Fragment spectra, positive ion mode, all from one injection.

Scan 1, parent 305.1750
strong (>30%): 173.096 [C12H13O+ (loss of C6H12O3)]
medium (5-30%): 109.065 [C7H9O+ (loss of C11H16O3)] 149.096 [C10H13O+ (loss of C8H12O3)] 159.117 [C12H15+ (loss of C6H10O4)] 187.112 [C13H15O+ (loss of C5H10O3)] 191.107 [C12H15O2+ (loss of C6H10O2)] 195.102 [C11H15O3+ (loss of C7H10O)] 201.128 [C14H17O+ (loss of C4H8O3)] 227.143 [C16H19O+ (loss of C2H6O3)] 229.123 [C15H17O2+ (loss of C3H8O2)] 245.154 [C16H21O2+ (loss of C2H4O2)] 247.133 [C15H19O3+ (loss of C3H6O)] 259.170 [C17H23O2+ (loss of CH2O2)] 269.154 [C18H21O2+ (loss of 2 H2O)] 287.164 [C18H23O3+ (loss of H2O)] 305.175 [C18H25O4+ precursor]
weak (<5%): 143.086 [C11H11+ (loss of C7H14O4)] 157.101 [C12H13+ (loss of C6H12O4)] 161.096 [C11H13O+ (loss of C7H12O3)] 171.117 [C13H15+ (loss of C5H10O4)] 205.123 [C13H17O2+ (loss of C5H8O2)] 241.159 [C17H21O+ (loss of CH2O2 + H2O)]
Best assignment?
Composition C18H25O4+; not identified further. Retention 438 s.

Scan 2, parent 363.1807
strong (>30%): 119.086 [C9H11+] 157.102 [C12H13+] 171.117 [C13H15+ (loss of C7H12O6)] 197.133 [C15H17+ (loss of C5H10O6)] 225.128 [C16H17O+ (loss of C4H10O5)] 239.143 [C17H19O+ (loss of C3H8O5)] 243.139 [C16H19O2+ (loss of C4H8O4)] 257.154 [C17H21O2+ (loss of C3H6O4)] 267.138 [C18H19O2+ (loss of C2H8O4)] 271.133 [C17H19O3+ (loss of C3H8O3)] 271.169 [C18H23O2+ (loss of C2H4O4)] 285.149 [C18H21O3+ (loss of C2H6O3)] 299.165 [C19H23O3+ (loss of CH2O2 + H2O)] 303.159 [C18H23O4+ (loss of C2H4O2)] 317.175 [C19H25O4+ (loss of CH2O2)] 327.159 [C20H23O4+ (loss of 2 H2O)] 328.163 345.170 [C20H25O5+ (loss of H2O)] 346.172 363.181 [C20H27O6+ precursor]
medium (5-30%): 107.086 [C8H11+] 109.065 [C7H9O+] 145.101 [C11H13+] 173.097 [C12H13O+ (loss of C8H14O5)] 187.112 [C13H15O+ (loss of C7H12O5)] 211.113 211.149 [C16H19+ (loss of C4H8O6)] 313.144 [C19H21O4+ (loss of CH6O2)]
Which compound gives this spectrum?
Composition C20H27O6+; not identified further. Retention 439 s.

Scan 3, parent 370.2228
strong (>30%): 335.185 [C19H27O5+ (loss of H2O + NH3)]
medium (5-30%): 133.101 [C10H13+] 149.096 [C10H13O+] 159.117 [C12H15+] 187.112 [C13H15O+ (loss of C6H17NO5)] 205.123 [C13H17O2+ (loss of C6H15NO4)] 215.107 229.123 233.118 247.133 251.128 [C14H19O4+ (loss of C5H13NO2)] 261.148 [C16H21O3+ (loss of C3H11NO3)] 271.169 [C18H23O2+ (loss of CH9NO4)] 275.128 [C16H19O4+ (loss of C3H13NO2)] 275.164 [C17H23O3+ (loss of C2H9NO3)] 289.143 [C17H21O4+ (loss of C2H11NO2)] 289.179 [C18H25O3+ (loss of CH7NO3)] 293.138 [C16H21O5+ (loss of C3H11NO)] 303.123 303.159 [C18H23O4+ (loss of CH9NO2)] 307.154 [C17H23O5+ (loss of C2H9NO)] 307.190 [C18H27O4+ (loss of CH5NO2)] 317.175 [C19H25O4+ (loss of 2 H2O + NH3)] 321.133 321.170 [C18H25O5+ (loss of CH7NO)] 335.148 353.159 353.196 [C19H29O6+ (loss of NH3)]
Identity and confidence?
C19H32NO6+; most likely C19H28O6 as [M+NH4]+. No structure assigned. Retention 440 s.

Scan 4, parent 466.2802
strong (>30%): 448.270 [C25H38NO6+ (loss of H2O)] 466.282 [C25H40NO7+ precursor]
medium (5-30%): 81.070 [C6H9+] 84.045 [C4H6NO+] 85.065 [C5H9O+] 95.086 [C7H11+] 97.065 [C6H9O+] 102.055 [C4H8NO2+] 105.070 [C8H9+] 107.086 [C8H11+] 109.065 [C7H9O+] 111.044 [C6H7O2+] 119.086 [C9H11+] 124.076 [C7H10NO+] 133.101 [C10H13+] 142.087 [C7H12NO2+] 145.101 [C11H13+] 157.101 [C12H13+] 234.149 [C14H20NO2+] 353.176 [C22H25O4+ (loss of C3H15NO3)] 367.191 [C23H27O4+ (loss of C2H13NO3)] 371.187 385.203 399.185 413.195 417.198 431.211 449.228
What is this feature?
Composition C25H40NO7+; not identified further. Retention 441 s.

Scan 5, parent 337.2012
strong (>30%): 97.029 [C5H5O2+] 151.076 [C9H11O2+ (loss of C10H18O3)] 235.133 [C14H19O3+ (loss of C5H10O2)] 337.201 [C19H29O5+ precursor]
medium (5-30%): 123.081 [C8H11O+] 129.055 [C6H9O3+] 161.096 [C11H13O+ (loss of C8H16O4)] 171.117 [C13H15+ (loss of C6H14O5)] 175.112 [C12H15O+ (loss of C7H14O4)] 189.127 [C13H17O+ (loss of C6H12O4)] 191.143 [C13H19O+ (loss of C6H10O4)] 207.138 [C13H19O2+ (loss of C6H10O3)] 213.128 217.123 [C14H17O2+ (loss of C5H12O3)] 231.138 [C15H19O2+ (loss of C4H10O3)] 259.133 [C16H19O3+ (loss of C3H10O2)] 305.175 [C18H25O4+ (loss of CH4O)] 319.154 319.191 [C19H27O4+ (loss of H2O)]
weak (<5%): 81.070 [C6H9+] 107.086 [C8H11+] 119.086 [C9H11+] 133.101 [C10H13+] 157.101 [C12H13+ (loss of C7H16O5)] 199.112 241.123 [C16H17O2+ (loss of C3H12O3)] 245.154 [C16H21O2+ (loss of C3H8O3)] 273.149 [C17H21O3+ (loss of C2H8O2)]
Annotation?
Composition C19H29O5+; not identified further. Retention 442 s.

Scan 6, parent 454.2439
strong (>30%): 93.070 [C7H9+] 99.044 [C5H7O2+] 107.086 [C8H11+] 119.086 [C9H11+] 267.138 299.128 313.143 313.180 [C20H25O3+ (loss of C3H11NO5)] 327.159 [C20H23O4+ (loss of C3H13NO4)] 341.138 [C20H21O5+ (loss of C3H15NO3)] 341.175 [C21H25O4+ (loss of C2H11NO4)] 345.170 [C20H25O5+ (loss of C3H11NO3)] 355.191 [C22H27O4+ (loss of CH9NO4)] 359.149 [C20H23O6+ (loss of C3H13NO2)] 359.187 [C21H27O5+ (loss of C2H9NO3)] 369.171 [C22H25O5+ (loss of CH11NO3)] 373.203 377.155 387.136 387.185 391.172 401.198 405.145 405.200 419.167 419.208 [C23H31O7+ (loss of H2O + NH3)] 437.170 437.222
Which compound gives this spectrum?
Composition C23H36NO8+; not identified further. Retention 443 s.

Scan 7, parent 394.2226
strong (>30%): 299.164 [C19H23O3+ (loss of C2H9NO3)] 313.144 [C19H21O4+ (loss of C2H11NO2)] 313.180 [C20H25O3+ (loss of CH7NO3)] 331.154 [C19H23O5+ (loss of C2H9NO)] 331.191 [C20H27O4+ (loss of CH5NO2)] 341.175 [C21H25O4+ (loss of 2 H2O + NH3)] 345.170 [C20H25O5+ (loss of CH7NO)] 359.148 359.186 [C21H27O5+ (loss of H2O + NH3)] 377.159 377.197
medium (5-30%): 113.060 [C6H9O2+] 225.128 243.138 [C16H19O2+ (loss of C5H13NO4)] 253.123 257.154 [C17H21O2+ (loss of C4H11NO4)] 271.133 271.168 281.154 [C19H21O2+ (loss of C2H11NO4)] 285.149 [C18H21O3+ (loss of C3H11NO3)] 285.185 [C19H25O2+ (loss of C2H7NO4)] 299.128 [C18H19O4+ (loss of C3H13NO2)] 303.159 [C18H23O4+ (loss of C3H9NO2)] 317.138 [C18H21O5+ (loss of C3H11NO)] 317.175 [C19H25O4+ (loss of C2H7NO2)] 327.159 [C20H23O4+ (loss of CH9NO2)] 345.133 394.224 [C21H32NO6+ precursor]
Annotation?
C21H32NO6+; most likely C21H28O6 as [M+NH4]+. No structure assigned. Retention 443 s.

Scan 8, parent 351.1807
strong (>30%): 95.086 [C7H11+] 107.086 [C8H11+] 109.065 [C7H9O+] 119.086 [C9H11+] 133.101 [C10H13+] 145.101 [C11H13+] 157.101 [C12H13+ (loss of C7H14O6)] 159.117 [C12H15+ (loss of C7H12O6)] 171.117 [C13H15+ (loss of C6H12O6)] 185.133 [C14H17+ (loss of C5H10O6)] 213.128 [C15H17O+ (loss of C4H10O5)] 227.143 [C16H19O+ (loss of C3H8O5)] 231.138 [C15H19O2+ (loss of C4H8O4)] 241.123 [C16H17O2+ (loss of C3H10O4)] 245.154 [C16H21O2+ (loss of C3H6O4)] 255.138 [C17H19O2+ (loss of C2H8O4)] 259.134 [C16H19O3+ (loss of C3H8O3)] 273.149 [C17H21O3+ (loss of C2H6O3)] 287.165 [C18H23O3+ (loss of CH2O2 + H2O)] 291.160 [C17H23O4+ (loss of C2H4O2)] 301.144 [C18H21O4+ (loss of CH6O2)] 305.175 [C18H25O4+ (loss of CH2O2)] 315.159 [C19H23O4+ (loss of 2 H2O)] 316.162 319.154 [C18H23O5+ (loss of CH4O)] 333.170 [C19H25O5+ (loss of H2O)] 334.172 351.181 [C19H27O6+ precursor]
Which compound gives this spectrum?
Composition C19H27O6+; not identified further. Retention 444 s.

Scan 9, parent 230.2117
strong (>30%): 81.070 [C6H9+ (loss of C7H19NO2)] 83.086 [C6H11+ (loss of C7H17NO2)] 95.086 [C7H11+ (loss of C6H17NO2)] 97.101 [C7H13+ (loss of C6H15NO2)] 121.101 [C9H13+ (loss of C4H15NO2)] 135.117 [C10H15+ (loss of C3H13NO2)] 177.164 [C13H21+ (loss of 2 H2O + NH3)] 195.175 [C13H23O+ (loss of H2O + NH3)]
medium (5-30%): 79.055 [C6H7+ (loss of C7H21NO2)] 85.101 [C6H13+ (loss of C7H15NO2)] 93.070 [C7H9+ (loss of C6H19NO2)] 97.065 [C6H9O+ (loss of C7H19NO)] 100.076 [C5H10NO+ (loss of C8H18O)] 107.086 [C8H11+ (loss of C5H17NO2)] 109.101 [C8H13+ (loss of C5H15NO2)] 111.081 [C7H11O+ (loss of C6H17NO)] 111.117 [C8H15+ (loss of C5H13NO2)] 114.091 [C6H12NO+ (loss of C7H16O)] 123.117 [C9H15+ (loss of C4H13NO2)] 125.096 [C8H13O+ (loss of C5H15NO)] 137.133 [C10H17+ (loss of C3H11NO2)] 139.112 149.133 [C11H17+ (loss of C2H11NO2)] 153.128 [C10H17O+ (loss of C3H11NO)] 212.201 [C13H26NO+ (loss of H2O)] 213.185 [C13H25O2+ (loss of NH3)] 230.212 [C13H28NO2+ precursor]
weak (<5%): 115.075 [C6H11O2+ (loss of C7H17N)]
What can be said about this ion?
Composition C13H28NO2+; not identified further. Retention 445 s.

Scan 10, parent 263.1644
strong (>30%): 263.164 [C16H23O3+ precursor]
medium (5-30%): 111.044 [C6H7O2+ (loss of C10H16O)] 119.086 [C9H11+ (loss of C7H12O3)] 129.055 [C6H9O3+ (loss of C10H14)] 133.101 [C10H13+ (loss of C6H10O3)] 147.081 [C10H11O+ (loss of C6H12O2)] 159.117 [C12H15+ (loss of C4H8O3)] 161.096 [C11H13O+ (loss of C5H10O2)] 189.091 [C12H13O2+ (loss of C4H10O)] 203.143 [C14H19O+ (loss of C2H4O2)] 207.102 [C12H15O3+ (loss of C4H8)] 245.154 [C16H21O2+ (loss of H2O)]
weak (<5%): 81.070 [C6H9+ (loss of C10H14O3)] 83.049 [C5H7O+ (loss of C11H16O2)] 95.049 [C6H7O+ (loss of C10H16O2)] 101.060 [C5H9O2+ (loss of C11H14O)] 105.070 [C8H9+ (loss of C8H14O3)] 107.086 [C8H11+ (loss of C8H12O3)] 109.065 [C7H9O+ (loss of C9H14O2)] 135.081 [C9H11O+ (loss of C7H12O2)] 143.086 [C11H11+ (loss of C5H12O3)] 157.101 [C12H13+ (loss of C4H10O3)] 163.076 [C10H11O2+ (loss of C6H12O)] 175.112 [C12H15O+ (loss of C4H8O2)] 185.133 [C14H17+ (loss of C2H6O3)] 203.107 [C13H15O2+ (loss of C3H8O)] 227.143 [C16H19O+ (loss of 2 H2O)] 245.117
What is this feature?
Composition C16H23O3+; not identified further. Retention 448 s.

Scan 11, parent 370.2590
strong (>30%): 79.054 [C6H7+] 81.070 [C6H9+] 91.054 [C7H7+] 93.070 [C7H9+] 95.086 [C7H11+] 105.070 [C8H9+] 107.086 [C8H11+] 117.070 [C9H9+] 119.086 [C9H11+] 129.070 [C10H9+] 131.086 [C10H11+] 133.101 [C10H13+] 135.081 [C9H11O+] 141.070 [C11H9+] 143.086 [C11H11+] 145.101 [C11H13+] 155.086 [C12H11+] 157.101 [C12H13+] 159.117 [C12H15+] 161.096 [C11H13O+] 169.101 [C13H13+] 171.117 [C13H15+ (loss of C7H21NO5)] 173.133 [C13H17+ (loss of C7H19NO5)] 183.117 [C14H15+ (loss of C6H21NO5)] 187.112 [C13H15O+ (loss of C7H21NO4)] 201.128 [C14H17O+ (loss of C6H19NO4)] 229.123 335.185
What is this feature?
C20H36NO5+; most likely C20H32O5 as [M+NH4]+. No structure assigned. Retention 449 s.

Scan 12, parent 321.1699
strong (>30%): 145.101 [C11H13+ (loss of C7H12O5)] 159.117 [C12H15+ (loss of C6H10O5)] 187.112 [C13H15O+ (loss of C5H10O4)] 243.138 [C16H19O2+ (loss of C2H6O3)] 257.154 [C17H21O2+ (loss of CH2O2 + H2O)] 261.148 [C16H21O3+ (loss of C2H4O2)] 275.164 [C17H23O3+ (loss of CH2O2)] 285.149 [C18H21O3+ (loss of 2 H2O)] 303.159 [C18H23O4+ (loss of H2O)] 321.170 [C18H25O5+ precursor]
medium (5-30%): 93.070 [C7H9+] 95.086 [C7H11+] 105.070 [C8H9+] 107.086 [C8H11+] 109.065 [C7H9O+] 119.086 [C9H11+] 121.101 [C9H13+] 133.101 [C10H13+ (loss of C8H12O5)] 157.101 [C12H13+ (loss of C6H12O5)] 161.096 [C11H13O+ (loss of C7H12O4)] 171.117 [C13H15+ (loss of C5H10O5)] 173.096 [C12H13O+ (loss of C6H12O4)] 177.091 [C11H13O2+ (loss of C7H12O3)] 201.091 [C13H13O2+ (loss of C5H12O3)] 201.127 [C14H17O+ (loss of C4H8O4)] 215.143 [C15H19O+ (loss of C3H6O4)] 229.123 [C15H17O2+ (loss of C3H8O3)] 229.159 [C16H21O+ (loss of C2H4O4)]
Annotation?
Composition C18H25O5+; not identified further. Retention 450 s.

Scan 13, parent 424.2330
strong (>30%): 119.086 [C9H11+] 311.165 [C20H23O3+ (loss of C2H11NO4)] 329.138 [C19H21O5+ (loss of C3H13NO2)] 329.175 [C20H25O4+ (loss of C2H9NO3)] 343.191 [C21H27O4+ (loss of CH7NO3)] 357.171 [C21H25O5+ (loss of CH9NO2)] 361.164 [C20H25O6+ (loss of C2H9NO)] 361.202 [C21H29O5+ (loss of CH5NO2)] 371.186 [C22H27O5+ (loss of 2 H2O + NH3)] 375.143 375.182 389.158 389.197 [C22H29O6+ (loss of H2O + NH3)] 407.169 407.208 [C22H31O7+ (loss of NH3)]
medium (5-30%): 105.070 [C8H9+] 107.086 [C8H11+] 145.101 [C11H13+] 157.101 [C12H13+] 269.153 283.133 283.169 [C19H23O2+ (loss of C3H11NO5)] 301.144 315.159 [C19H23O4+ (loss of C3H11NO3)] 339.160 [C21H23O4+ (loss of CH11NO3)] 343.154 [C20H23O5+ (loss of C2H11NO2)] 347.149 [C19H23O6+ (loss of C3H11NO)] 357.132
Best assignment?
C22H34NO7+; most likely C22H30O7 as [M+NH4]+. No structure assigned. Retention 451 s.

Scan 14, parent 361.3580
strong (>30%): 81.070 [C6H9+] 361.358 [C24H45N2+ precursor]
medium (5-30%): 84.081 [C5H10N+] 95.086 [C7H11+] 121.101 [C9H13+] 137.133 [C10H17+] 140.143 [C9H18N+] 157.170 [C9H21N2+] 290.284 [C20H36N+ (loss of C4H9N)] 344.331 [C24H42N+ (loss of NH3)]
weak (<5%): 79.054 [C6H7+] 86.097 [C5H12N+] 93.070 [C7H9+] 107.086 [C8H11+] 109.101 [C8H13+] 138.128 [C9H16N+] 149.133 [C11H17+]
Annotation?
C24H45N2+; most likely C24H44N2 as [M+H]+. No structure assigned. Retention 451 s.
Possible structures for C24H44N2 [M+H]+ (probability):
CC(C)=CCCC(C)=CCCC(C)=CCN(CC=C(C)C)CCCCN (in silico), p=0.21
none of these, p=0.79

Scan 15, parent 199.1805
strong (>30%): 100.076 [C5H10NO+ (loss of C6H13N)] 199.181 [C11H23N2O+ precursor]
medium (5-30%): 83.086 [C6H11+ (loss of C5H12N2O)] 107.086 [C8H11+ (loss of C3H12N2O)] 117.102 [C5H13N2O+ (loss of C6H10)] 121.101 [C9H13+ (loss of C2H10N2O)] 182.154 [C11H20NO+ (loss of NH3)]
weak (<5%): 93.070 [C7H9+ (loss of C4H14N2O)] 149.096
What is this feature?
C11H23N2O+; most likely C11H22N2O as [M+H]+. No structure assigned. Retention 452 s.

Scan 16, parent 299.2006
strong (>30%): 95.086 [C7H11+] 119.086 [C9H11+ (loss of C11H16O2)] 121.101 [C9H13+ (loss of C11H14O2)] 133.101 [C10H13+ (loss of C10H14O2)] 143.086 [C11H11+ (loss of C9H16O2)] 165.091 [C10H13O2+ (loss of C10H14)] 169.101 [C13H13+ (loss of C7H14O2)] 171.117 [C13H15+ (loss of C7H12O2)] 187.112 [C13H15O+ (loss of C7H12O)] 189.091 [C12H13O2+ (loss of C8H14)] 203.143 [C14H19O+ (loss of C6H8O)] 207.101 221.153 231.138 [C15H19O2+ (loss of C5H8)] 249.149 267.122 281.191 299.200 [C20H27O2+ precursor]
medium (5-30%): 93.070 [C7H9+] 97.065 [C6H9O+] 105.070 [C8H9+ (loss of C12H18O2)] 107.086 [C8H11+ (loss of C12H16O2)] 129.070 [C10H9+ (loss of C10H18O2)] 145.101 [C11H13+ (loss of C9H14O2)] 157.101 [C12H13+ (loss of C8H14O2)] 161.096 [C11H13O+ (loss of C9H14O)] 183.117 [C14H15+ (loss of C6H12O2)] 185.096 [C13H13O+ (loss of C7H14O)]
Identity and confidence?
Composition C20H27O2+; not identified further. Retention 453 s.

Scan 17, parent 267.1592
strong (>30%): 193.123 [C12H17O2+ (loss of C3H6O2)] 207.138 [C13H19O2+ (loss of C2H4O2)] 217.123 [C14H17O2+ (loss of CH6O2)] 235.133 [C14H19O3+ (loss of CH4O)] 267.159 [C15H23O4+ precursor]
medium (5-30%): 81.070 [C6H9+ (loss of C9H14O4)] 93.070 [C7H9+ (loss of C8H14O4)] 95.086 [C7H11+ (loss of C8H12O4)] 97.065 [C6H9O+ (loss of C9H14O3)] 107.086 [C8H11+ (loss of C7H12O4)] 119.086 [C9H11+ (loss of C6H12O4)] 121.101 [C9H13+ (loss of C6H10O4)] 123.080 [C8H11O+ (loss of C7H12O3)] 133.101 [C10H13+ (loss of C5H10O4)] 139.076 [C8H11O2+ (loss of C7H12O2)] 147.081 [C10H11O+ (loss of C5H12O3)] 151.076 [C9H11O2+ (loss of C6H12O2)] 151.112 [C10H15O+ (loss of C5H8O3)] 161.096 [C11H13O+ (loss of C4H10O3)] 165.091 [C10H13O2+ (loss of C5H10O2)] 171.117 [C13H15+ (loss of C2H8O4)] 175.112 [C12H15O+ (loss of C3H8O3)] 189.128 [C13H17O+ (loss of C2H6O3)] 203.143 [C14H19O+ (loss of CH2O2 + H2O)] 207.103 [C12H15O3+ (loss of C3H8O)] 221.154 [C14H21O2+ (loss of CH2O2)] 231.138 [C15H19O2+ (loss of 2 H2O)] 249.149 [C15H21O3+ (loss of H2O)]
Best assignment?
Composition C15H23O4+; not identified further. Retention 453 s.

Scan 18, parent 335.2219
strong (>30%): 97.065 [C6H9O+] 109.065 [C7H9O+] 119.086 [C9H11+] 137.060 [C8H9O2+ (loss of C12H22O2)] 145.101 [C11H13+ (loss of C9H18O4)] 187.112 [C13H15O+ (loss of C7H16O3)] 205.122 [C13H17O2+ (loss of C7H14O2)]
medium (5-30%): 79.055 [C6H7+] 81.070 [C6H9+] 91.054 [C7H7+] 93.070 [C7H9+] 95.049 [C6H7O+] 95.086 [C7H11+] 105.070 [C8H9+] 107.086 [C8H11+] 117.070 [C9H9+] 131.086 [C10H11+] 133.101 [C10H13+] 137.096 [C9H13O+ (loss of C11H18O3)] 143.086 [C11H11+ (loss of C9H20O4)] 147.080 [C10H11O+ (loss of C10H20O3)] 157.101 [C12H13+ (loss of C8H18O4)] 159.117 [C12H15+ (loss of C8H16O4)] 169.101 [C13H13+ (loss of C7H18O4)] 185.133 [C14H17+ (loss of C6H14O4)] 299.201 [C20H27O2+ (loss of 2 H2O)] 303.160 317.175
What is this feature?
C20H31O4+; most likely C20H30O4 as [M+H]+. No structure assigned. Retention 454 s.

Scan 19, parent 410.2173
strong (>30%): 269.154 [C18H21O2+ (loss of C3H11NO5)] 297.149 [C19H21O3+ (loss of C2H11NO4)] 315.159 [C19H23O4+ (loss of C2H9NO3)] 329.175 [C20H25O4+ (loss of CH7NO3)] 333.170 [C19H25O5+ (loss of C2H7NO2)] 343.154 [C20H23O5+ (loss of CH9NO2)] 347.185 [C20H27O5+ (loss of CH5NO2)] 357.170 [C21H25O5+ (loss of 2 H2O + NH3)] 361.165 [C20H25O6+ (loss of CH7NO)] 375.180 [C21H27O6+ (loss of H2O + NH3)] 393.191 [C21H29O7+ (loss of NH3)]
medium (5-30%): 155.107 [C9H15O2+] 157.101 [C12H13+] 213.127 [C15H17O+ (loss of C6H15NO6)] 217.123 [C14H17O2+ (loss of C7H15NO5)] 241.123 255.138 273.149 [C17H21O3+ (loss of C4H11NO4)] 283.133 [C18H19O3+ (loss of C3H13NO4)] 283.169 [C19H23O2+ (loss of C2H9NO5)] 287.164 [C18H23O3+ (loss of C3H9NO4)] 301.143 [C18H21O4+ (loss of C3H11NO3)] 311.164 [C20H23O3+ (loss of CH9NO4)] 325.144 [C20H21O4+ (loss of CH11NO3)] 329.138 [C19H21O5+ (loss of C2H11NO2)] 375.142 375.219 393.151
Which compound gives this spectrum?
C21H32NO7+; most likely C21H28O7 as [M+NH4]+. No structure assigned. Retention 455 s.

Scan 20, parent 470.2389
strong (>30%): 81.070 [C6H9+] 83.049 [C5H7O+] 89.060 [C4H9O2+] 95.085 [C7H11+] 97.101 [C7H13+] 99.044 [C5H7O2+] 107.086 [C8H11+] 109.065 [C7H9O+] 119.085 [C9H11+] 123.080 [C8H11O+] 125.096 [C8H13O+] 129.091 [C7H13O2+] 133.102 [C10H13+] 135.081 [C9H11O+] 145.101 [C11H13+] 149.096 [C10H13O+] 157.123 [C9H17O2+] 297.150 343.154 [C20H23O5+ (loss of C3H13NO4)] 357.170 [C21H25O5+ (loss of C2H11NO4)] 361.164 [C20H25O6+ (loss of C3H11NO3)] 375.180 [C21H27O6+ (loss of C2H9NO3)] 389.198 403.174 417.184 421.188 435.201 [C23H31O8+ (loss of H2O + NH3)] 453.220
Annotation?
C23H36NO9+; most likely C23H32O9 as [M+NH4]+. No structure assigned. Retention 457 s.

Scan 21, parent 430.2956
strong (>30%): 96.081 [C6H10N+] 112.076 [C6H10NO+] 430.296 [C26H40NO4+ precursor]
medium (5-30%): 79.055 [C6H7+] 81.034 [C5H5O+] 81.070 [C6H9+] 91.054 [C7H7+] 93.070 [C7H9+] 95.049 [C6H7O+] 95.086 [C7H11+] 105.070 [C8H9+] 107.086 [C8H11+] 109.065 [C7H9O+] 109.101 [C8H13+] 119.086 [C9H11+] 121.065 [C8H9O+] 121.101 [C9H13+] 123.080 [C8H11O+] 131.085 [C10H11+] 133.101 [C10H13+] 135.081 [C9H11O+] 145.101 [C11H13+] 147.117 [C11H15+] 149.097 [C10H13O+] 157.101 [C12H13+] 317.175 [C19H25O4+ (loss of C7H15N)] 381.151 395.163
Annotation?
Composition C26H40NO4+; not identified further. Retention 458 s.

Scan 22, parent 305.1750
strong (>30%): 245.154 [C16H21O2+ (loss of C2H4O2)] 287.164 [C18H23O3+ (loss of H2O)] 305.175 [C18H25O4+ precursor]
medium (5-30%): 107.086 [C8H11+ (loss of C10H14O4)] 109.065 [C7H9O+ (loss of C11H16O3)] 119.086 [C9H11+ (loss of C9H14O4)] 135.081 [C9H11O+ (loss of C9H14O3)] 145.101 [C11H13+ (loss of C7H12O4)] 149.096 [C10H13O+ (loss of C8H12O3)] 157.101 [C12H13+ (loss of C6H12O4)] 159.117 [C12H15+ (loss of C6H10O4)] 161.096 [C11H13O+ (loss of C7H12O3)] 163.076 [C10H11O2+ (loss of C8H14O2)] 171.117 [C13H15+ (loss of C5H10O4)] 185.096 [C13H13O+ (loss of C5H12O3)] 185.133 [C14H17+ (loss of C4H8O4)] 187.112 [C13H15O+ (loss of C5H10O3)] 199.112 [C14H15O+ (loss of C4H10O3)] 201.127 [C14H17O+ (loss of C4H8O3)] 203.106 [C13H15O2+ (loss of C5H10O2)] 213.128 [C15H17O+ (loss of C3H8O3)] 227.107 [C15H15O2+ (loss of C3H10O2)] 227.144 [C16H19O+ (loss of C2H6O3)] 231.138 [C15H19O2+ (loss of C3H6O2)] 245.117 [C15H17O3+ (loss of C3H8O)] 259.169 [C17H23O2+ (loss of CH2O2)] 269.154 [C18H21O2+ (loss of 2 H2O)] 273.149 [C17H21O3+ (loss of CH4O)]
Annotation?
Composition C18H25O4+; not identified further. Retention 461 s.

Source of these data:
Source given for the study: Ocean Environmental Samples
MS platform: Q Exactive
Sample: method: Q Exactive
Dataset: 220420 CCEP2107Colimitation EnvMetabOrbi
